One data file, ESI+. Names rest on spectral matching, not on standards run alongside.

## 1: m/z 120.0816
w (below 10%): 91.0538 [C7H7+ (loss of CH3N)],94.0752,102.0434,106.0659 [C7H8N+ (loss of CH2)],107.0674 | m (10-30%): 92.0555,93.0691 [C7H9+ (loss of HCN)],104.0567,118.0651 | s (30-70%): 103.0533 [C8H7+ (loss of NH3)] | vs (above 70% of base peak): 120.0804 [C8H10N+ precursor]
Call: Composition C8H10N+; not identified further. Retention time: 0.6 min.

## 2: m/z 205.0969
w (below 10%): 115.0537 [C9H7+ (loss of C2H6N2O2)],116.0575,117.0567,119.0711,124.8659,130.0646 [C9H8N+ (loss of C2H5NO2)],132.9865,133.0852,145.0878,160.0754,171.0652,184.0828,189.0709 | m (10-30%): 118.0642 [C8H8N+ (loss of C3H5NO2)],132.0817 [C9H10N+ (loss of C2H3NO2)],142.0649 [C10H8N+ (loss of CH5NO2)],143.0732,144.0812 [C10H10N+ (loss of CH3NO2)],159.0921 [C10H11N2+ (loss of CH2O2)],170.0618 | s (30-70%): 146.0607 [C9H8NO+ (loss of C2H5NO)] | vs (above 70% of base peak): 188.0708 [C11H10NO2+ (loss of NH3)]
Call: Level 3: C11H12N2O2 | [M+H]+ | Tryptophan or isomer | C(=O)(O)C(N)Cc1c[nH]c2ccccc12. Retention time: 1.1 min.

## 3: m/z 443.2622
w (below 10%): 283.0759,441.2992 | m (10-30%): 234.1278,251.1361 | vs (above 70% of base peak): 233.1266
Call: Composition C22H36N4NaO4+; not identified further. Retention time: 3.2 min.

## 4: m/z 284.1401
w (below 10%): 117.0552,132.0801 [C9H10N+],142.0650,155.0802 [C7H11N2O2+],159.0927 [C10H11N2+],170.0591 [C11H8NO+],181.0764,193.9981,199.0866,282.0870 | m (10-30%): 131.0682 | s (30-70%): 284.1386 [C16H18N3O2+ precursor] | vs (above 70% of base peak): 130.0650 [C9H8N+]
Call: Level 3: C16H17N3O2 | [M+H]+ | cyclo(L-Trp-L-Pro) or isomer | O=C1NC(Cc2c[nH]c3ccccc23)C(=O)N2CCCC12. Retention time: 4.0 min.

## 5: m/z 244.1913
w (below 10%): 95.0854,107.0839,111.0804,121.1003,140.1093,142.1235 [C8H16NO+],145.0999,152.1411,154.0758,163.1480 [C12H19+ (loss of CH7NO3)],173.1314,181.1587 [C12H21O+ (loss of CH5NO2)],190.1601 [C13H20N+ (loss of 3 H2O)],198.1862 [C12H24NO+ (loss of CH2O2)],199.1858,203.0637,209.1572,210.0828 | m (10-30%): 180.1744 [C12H22N+ (loss of CH2O2 + H2O)],227.1825 | s (30-70%): 208.1700 [C13H22NO+ (loss of 2 H2O)] | vs (above 70% of base peak): 226.1799 [C13H24NO2+ (loss of H2O)]
Call: C13H26NO3+; most likely C13H25NO3 as [M+H]+. No structure assigned. Retention time: 6.1 min.

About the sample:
Source: Lactobacillus fermentum
Instrument: maXis
Material: biofilm extract
Dataset: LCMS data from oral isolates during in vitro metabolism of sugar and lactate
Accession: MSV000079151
